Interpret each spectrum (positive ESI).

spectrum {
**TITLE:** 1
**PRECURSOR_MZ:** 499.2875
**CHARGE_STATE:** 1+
56.9293 : 2
57.0704 : 9 C4H9+
59.0500 : 2 C3H7O+
59.9103 : 2
64.0339 : 2
71.0858 : 3 C5H11+
73.0286 : 3 C3H5O2+
74.8964 : 2
85.1011 : 3 C6H13+
87.0440 : 3 C4H7O2+
89.0597 : 23 C4H9O2+
90.9767 : 12
107.9674 : 2
108.9174 : 2
133.0860 : 17 C6H13O3+
158.9641 : 8
177.1119 : 2 C8H17O4+
183.0262 : 3 C6H8NaO5+
226.9514 : 3
250.2369 : 2
265.8428 : 2
419.2798 : 4
425.2526 : 3
453.2474 : 3 C22H38NaO8+
481.2773 : 27 C24H42NaO8+
499.2878 : 100 C24H44NaO9+ (precursor)
}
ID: Ion C24H44NaO9+, likely [M+Na]+ of C24H44O9; structure open. This ion alone may not settle the call. Observed at 449 s.

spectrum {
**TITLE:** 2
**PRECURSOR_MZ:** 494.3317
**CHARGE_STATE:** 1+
55.0183 : 9 C3H3O+
57.0340 : 7 C3H5O+
57.0704 : 31 C4H9+
67.0546 : 6 C5H7+
69.0702 : 11 C5H9+
71.0858 : 32 C5H11+
81.0700 : 21 C6H9+
83.0127 : 3
83.0856 : 20 C6H11+
85.1012 : 19 C6H13+
95.0855 : 35 C7H11+
97.1012 : 7 C7H13+
101.0232 : 3
109.1012 : 20 C8H13+
111.0075 : 8 C5H3O3+
123.1166 : 11 C9H15+
125.1326 : 3
129.0183 : 16 C5H5O4+
129.0544 : 3
137.1326 : 6 C10H17+
157.0134 : 7 C6H5O5+
157.0495 : 6 C7H9O4+
165.1635 : 2
175.0603 : 7 C7H11O5+
185.0445 : 27 C8H9O5+
203.0553 : 13 C8H11O6+
221.2273 : 3
239.2370 : 17 C16H31O+
313.2042 : 8
329.0152 : 8
331.2130 : 3
369.2285 : 3
441.2848 : 100 C24H41O7+
442.2874 : 11
447.3459 : 6
459.2962 : 10 C24H43O8+
}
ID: Ion C24H48NO9+, likely [M+NH4]+ of C24H44O9; structure open. Observed at 451 s.

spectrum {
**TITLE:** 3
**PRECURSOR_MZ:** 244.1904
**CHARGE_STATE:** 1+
55.0547 : 24 C4H7+
57.0703 : 12 C4H9+
67.0546 : 21 C5H7+
69.0701 : 37 C5H9+
71.0859 : 9 C5H11+
79.0542 : 10 C6H7+
81.0700 : 73 C6H9+
83.0856 : 74 C6H11+
85.0648 : 9 C5H9O+
90.9768 : 9
93.0697 : 18 C7H9+
95.0856 : 36 C7H11+
97.0646 : 15 C6H9O+
97.1012 : 66 C7H13+
99.0804 : 8 C6H11O+
100.0757 : 6 C5H10NO+
107.0855 : 34 C8H11+
107.9666 : 26
109.1013 : 8 C8H13+
111.0804 : 16 C7H11O+
111.1169 : 12 C8H15+
114.0915 : 6 C6H12NO+
121.1011 : 41 C9H13+
125.0956 : 10 C8H13O+
133.1011 : 8 C10H13+
135.1169 : 7 C10H15+
162.9069 : 30
163.1480 : 100 C12H19+
180.1748 : 7 C12H22N+
180.9551 : 9
181.1586 : 85 C12H21O+
182.1624 : 6
198.1852 : 10 C12H24NO+
209.1537 : 9 C13H21O2+
226.1801 : 26 C13H24NO2+
244.1899 : 16 C13H26NO3+ (precursor)
}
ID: Ion C13H26NO3+, likely [M+H]+ of C13H25NO3; structure open. Observed at 492 s.
Ranked candidates for C13H25NO3 [M+H]+: 13-amino-13-oxotridecanoic acid, NC(=O)CCCCCCCCCCCC(=O)O (in silico), p=0.13 | not listed, p=0.87

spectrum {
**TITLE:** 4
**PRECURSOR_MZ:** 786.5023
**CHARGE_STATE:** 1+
86.0964 : 13 C5H12N+
124.9996 : 3
167.9794 : 17
184.0732 : 100 C5H15NO4P+
185.9900 : 3
327.2256 : 3
439.2272 : 2
441.2346 : 2
522.5732 : 2
}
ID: Precursor ion composition C45H73NO8P+; no structure assigned. Observed at 481 s.

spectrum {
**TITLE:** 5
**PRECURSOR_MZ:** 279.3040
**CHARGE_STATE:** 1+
55.0547 : 25 C4H7+
57.0703 : 52 C4H9+
69.0701 : 84 C5H9+
71.0857 : 35 C5H11+
80.9479 : 17
81.0701 : 4
83.0856 : 62 C6H11+
85.1012 : 24 C6H13+
90.9765 : 22
97.1012 : 100 C7H13+
107.9667 : 4
109.1002 : 3
111.1167 : 45 C8H15+
125.1324 : 10 C9H17+
149.0232 : 59
150.0269 : 3
153.9891 : 2
203.9498 : 2
207.1991 : 2
210.9200 : 3
219.0575 : 3
}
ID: Ion formula C20H39+; adduct and structure open. Observed at 464 s.

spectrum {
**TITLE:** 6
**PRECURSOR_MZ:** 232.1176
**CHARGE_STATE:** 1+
73.0286 : 4 C3H5O2+
85.0281 : 3
86.0602 : 3
87.0441 : 100 C4H7O2+
97.0285 : 13 C5H5O2+
116.9863 : 2
119.0174 : 3
128.0233 : 3
130.0860 : 3
146.0234 : 3
152.0232 : 5
158.0813 : 3
170.0341 : 3
170.9960 : 3
172.0966 : 46 C8H14NO3+
182.0339 : 9
190.0978 : 2
191.0385 : 33
200.0434 : 20
}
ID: Ion C10H18NO5+, likely [M+H]+ of C10H17NO5; structure open. Observed at 443 s.
Ranked candidates for C10H17NO5 [M+H]+: 2-[acetyl(2-acetyloxyethyl)amino]ethyl acetate, CC(=O)OCCN(CCOC(C)=O)C(C)=O, p=0.30 | not listed, p=0.70

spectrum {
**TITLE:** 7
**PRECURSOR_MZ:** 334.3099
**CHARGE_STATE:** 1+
55.0547 : 13 C4H7+
69.0701 : 9 C5H9+
70.0654 : 14 C4H8N+
72.0810 : 90 C4H10N+
81.0700 : 4 C6H9+
83.0854 : 2
95.0856 : 6 C7H11+
97.1011 : 2
98.0600 : 61 C5H8NO+
109.1009 : 4 C8H13+
140.1066 : 8 C8H14NO+
154.1230 : 8 C9H16NO+
168.1387 : 7 C10H18NO+
182.1542 : 4 C11H20NO+
196.1699 : 2
334.3099 : 100 C22H40NO+ (precursor)
}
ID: Ion formula C22H40NO+; adduct and structure open. Likely class: Pyrrolidines. Observed at 495 s.

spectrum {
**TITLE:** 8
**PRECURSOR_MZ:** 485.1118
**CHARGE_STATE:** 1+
57.0702 : 15 C4H9+
68.9412 : 3
71.0856 : 13 C5H11+
81.0700 : 3 C6H9+
81.9738 : 3 C3NS+
83.0859 : 3 C6H11+
85.1012 : 13 C6H13+
86.0783 : 4
95.0853 : 12 C7H11+
133.0862 : 5
365.1041 : 4
485.1120 : 100 C23H21F3N2NaO3S+ (precursor)
}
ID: Ion formula C23H21F3N2NaO3S+; adduct and structure open. This ion alone may not settle the call. Observed at 444 s.

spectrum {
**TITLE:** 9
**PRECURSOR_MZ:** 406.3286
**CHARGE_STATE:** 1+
54.0573 : 2
75.0819 : 2
90.9767 : 6
184.8881 : 21
297.9294 : 3
341.0334 : 4
360.3240 : 86 C22H43NNaO+
361.3278 : 11
365.1044 : 37
406.3303 : 100 C23H45NNaO3+ (precursor)
}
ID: Ion C23H45NNaO3+, likely [M+Na]+ of C23H45NO3; structure open. This ion alone may not settle the call. Observed at 497 s.

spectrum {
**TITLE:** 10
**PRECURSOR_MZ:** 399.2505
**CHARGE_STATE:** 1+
55.0546 : 32 C4H7+
57.0703 : 100 C4H9+
59.0495 : 10 C3H7O+
71.0859 : 39 C5H11+
75.0016 : 7
77.9370 : 7
81.0698 : 12 C6H9+
83.0854 : 16 C6H11+
85.1014 : 9 C6H13+
95.0853 : 14 C7H11+
98.9841 : 17 H4O4P+
101.0598 : 16 C5H9O2+
101.0961 : 42 C6H13O+
104.0719 : 8
109.1011 : 9 C8H13+
129.0544 : 14 C6H9O3+
143.0104 : 15 C2H8O5P+
150.0971 : 8
158.9955 : 8
185.1640 : 9
195.9657 : 11
199.0730 : 91 C6H16O5P+
256.0031 : 13
296.2895 : 9
299.1609 : 42 C12H28O6P+
}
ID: [M+H]+ of C18H39O7P: Tri(butoxyethyl)phosphate, CCCCOCCOP(=O)(OCCOCCCC)OCCOCCCC, or an isomer much like it. Observed at 445 s.
Ranked candidates for C18H39O7P [M+H]+: Tri(butoxyethyl)phosphate, CCCCOCCOP(=O)(OCCOCCCC)OCCOCCCC, p=0.46 | not listed, p=0.54

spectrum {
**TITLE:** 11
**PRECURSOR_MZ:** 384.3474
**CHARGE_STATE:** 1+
55.0547 : 3
57.0704 : 9 C4H9+
67.0547 : 2
69.0702 : 19 C5H9+
71.0859 : 3
80.9480 : 3
81.0602 : 2
81.0701 : 13 C6H9+
82.9455 : 2
83.0857 : 16 C6H11+
85.1012 : 4 C6H13+
90.9769 : 3
93.0699 : 3
95.0855 : 14 C7H11+
97.0648 : 3
97.1012 : 10 C7H13+
105.0699 : 100 C8H9+
106.0732 : 4
109.1011 : 12 C8H13+
110.0485 : 2
111.1169 : 5 C8H15+
121.1013 : 9 C9H13+
122.0964 : 79 C8H12N+
123.0416 : 3
135.1167 : 3
149.1330 : 3
163.1482 : 2
216.2625 : 3
298.3034 : 2
321.3158 : 10 C22H41O+
338.3414 : 24 C22H44NO+
}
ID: Ion C23H46NO3+, likely [M+H]+ of C23H45NO3; structure open. Observed at 497 s.
Ranked candidates for C23H45NO3 [M+H]+: 23-amino-23-oxotricosanoic acid, NC(=O)CCCCCCCCCCCCCCCCCCCCCC(=O)O, p=0.23 | not listed, p=0.77

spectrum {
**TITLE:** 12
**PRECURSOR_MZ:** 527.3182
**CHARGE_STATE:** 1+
79.0155 : 1
90.9767 : 1
99.1170 : 1
141.0155 : 3 C4H6NaO4+
153.0155 : 3 C5H6NaO4+
153.0522 : 11 C6H10NaO3+
183.0260 : 1
199.0569 : 1
225.0394 : 1
307.7329 : 1
365.1046 : 1
410.7765 : 1
453.2839 : 2
481.2767 : 34 C24H42NaO8+
482.2807 : 3
527.3185 : 100 C26H48NaO9+ (precursor)
}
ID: Ion C26H48NaO9+, likely [M+Na]+ of C26H48O9; structure open. Observed at 482 s.

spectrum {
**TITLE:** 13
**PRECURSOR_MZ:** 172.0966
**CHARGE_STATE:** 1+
72.0447 : 9 C3H6NO+
83.0857 : 3
87.0441 : 100 C4H7O2+
89.0710 : 18
90.9032 : 4
130.0608 : 6
130.1591 : 5
149.0121 : 3
149.9403 : 9
150.0144 : 3
172.0971 : 22 C8H14NO3+ (precursor)
}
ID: Ion formula C8H14NO3+; adduct and structure open. Observed at 457 s.

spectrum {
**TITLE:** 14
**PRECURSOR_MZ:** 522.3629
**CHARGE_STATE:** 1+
55.0183 : 23 C3H3O+
57.0703 : 62 C4H9+
67.0545 : 15 C5H7+
69.0701 : 18 C5H9+
71.0858 : 56 C5H11+
81.0700 : 37 C6H9+
83.0128 : 13 C4H3O2+
83.0856 : 34 C6H11+
85.0284 : 24 C4H5O2+
85.1012 : 39 C6H13+
95.0855 : 59 C7H11+
97.1011 : 19 C7H13+
101.0233 : 16 C4H5O3+
109.1011 : 35 C8H13+
111.0076 : 15 C5H3O3+
113.0595 : 10 C6H9O2+
115.0389 : 51 C5H7O3+
123.1167 : 18 C9H15+
129.0181 : 36 C5H5O4+
129.0545 : 30 C6H9O3+
157.0133 : 20 C6H5O5+
157.0495 : 50 C7H9O4+
157.0857 : 11 C8H13O3+
161.0808 : 48 C7H13O4+
175.0600 : 28 C7H11O5+
185.0444 : 63 C8H9O5+
203.0550 : 11 C8H11O6+
203.0912 : 52 C9H15O5+
213.0757 : 22 C10H13O5+
231.0861 : 19 C10H15O6+
239.2367 : 41 C16H31O+
441.2840 : 100 C24H41O7+
442.2880 : 12
447.3465 : 10
469.3157 : 67 C26H45O7+
470.3192 : 10
}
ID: Ion C26H52NO9+, likely [M+NH4]+ of C26H48O9; structure open. Observed at 486 s.

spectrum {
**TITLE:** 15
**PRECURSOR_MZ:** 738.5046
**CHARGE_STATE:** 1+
52.9507 : 2
57.0704 : 5 C4H9+
67.0546 : 10 C5H7+
71.0857 : 4
81.0699 : 12 C6H9+
83.0858 : 5 C6H11+
85.1012 : 3
93.0704 : 3
95.0857 : 15 C7H11+
97.9331 : 2
109.1011 : 5 C8H13+
120.9661 : 92
145.9978 : 3
164.0083 : 100 C2H8NNaO4P+
397.7328 : 2
575.4968 : 3
597.4820 : 20
738.5087 : 4 C39H74NNaO8P+ (precursor)
}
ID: Ion C39H74NNaO8P+, likely [M+Na]+ of C39H74NO8P; structure open. Observed at 464 s.

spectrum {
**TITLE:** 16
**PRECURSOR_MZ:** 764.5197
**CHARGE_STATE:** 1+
67.0544 : 9 C5H7+
69.0699 : 4 C5H9+
81.0700 : 11 C6H9+
83.0854 : 4
93.0699 : 2
95.0852 : 10 C7H11+
97.1012 : 3
109.1012 : 3
120.9661 : 89
121.1008 : 3
123.1166 : 3
135.1166 : 3
145.9976 : 3
164.0082 : 100 C2H8NNaO4P+
176.9917 : 2
184.0732 : 8
365.1040 : 4
601.5182 : 7
623.5033 : 16
624.5027 : 2
721.4739 : 3
764.5122 : 3 C41H76NNaO8P+ (precursor)
}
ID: Ion formula C41H76NNaO8P+; adduct and structure open. Observed at 497 s.

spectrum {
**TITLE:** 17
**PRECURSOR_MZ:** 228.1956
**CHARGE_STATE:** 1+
55.0547 : 17 C4H7+
67.0545 : 31 C5H7+
69.0701 : 23 C5H9+
71.0494 : 6 C4H7O+
79.0543 : 6 C6H7+
81.0700 : 46 C6H9+
83.0856 : 44 C6H11+
85.0647 : 7 C5H9O+
93.0698 : 13 C7H9+
95.0854 : 100 C7H11+
96.0886 : 8
97.0647 : 11 C6H9O+
97.1011 : 33 C7H13+
107.0853 : 10 C8H11+
109.1011 : 64 C8H13+
111.0803 : 11 C7H11O+
111.1169 : 6 C8H15+
116.9516 : 17
117.9594 : 12
118.9673 : 9
119.0855 : 17 C9H11+
119.9751 : 20
121.1010 : 7 C9H13+
123.1166 : 9 C9H15+
133.1010 : 22 C10H13+
134.9622 : 10
137.0961 : 8
145.9542 : 7
147.1168 : 15 C11H15+
149.1326 : 9 C11H17+
151.1483 : 10 C11H19+
163.9648 : 38
175.1481 : 67 C13H19+
193.1585 : 29 C13H21O+
211.1692 : 9 C13H23O2+
228.1961 : 13 C13H26NO2+ (precursor)
}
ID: Ion formula C13H26NO2+; adduct and structure open. Observed at 485 s.

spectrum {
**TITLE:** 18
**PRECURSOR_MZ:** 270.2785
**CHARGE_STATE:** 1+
57.0703 : 21 C4H9+
60.0448 : 1
71.0858 : 27 C5H11+
80.9480 : 1
135.0028 : 1
158.1539 : 37 C9H20NO+
270.2788 : 100 C17H36NO+ (precursor)
}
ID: Ion C17H36NO+, likely [M+H]+ of C17H35NO; structure open. Observed at 462 s.
Ranked candidates for C17H35NO [M+H]+: N,N-bis(2-ethylhexyl)formamide, CCCCC(CC)CN(C=O)CC(CC)CCCC, p=0.28 | N,N-dioctylformamide, CCCCCCCCN(C=O)CCCCCCCC, p=0.06 | N-octylnonanamide, CCCCCCCCNC(=O)CCCCCCCC, p=0.04 | not listed, p=0.62

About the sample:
Source given for the study: food metagenome
MS platform: maXis
Material: food and beverage
Method: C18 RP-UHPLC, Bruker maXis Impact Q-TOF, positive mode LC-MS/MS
Extract: ethanol
Study: Global Foodomics dataset 3500
Keywords: food
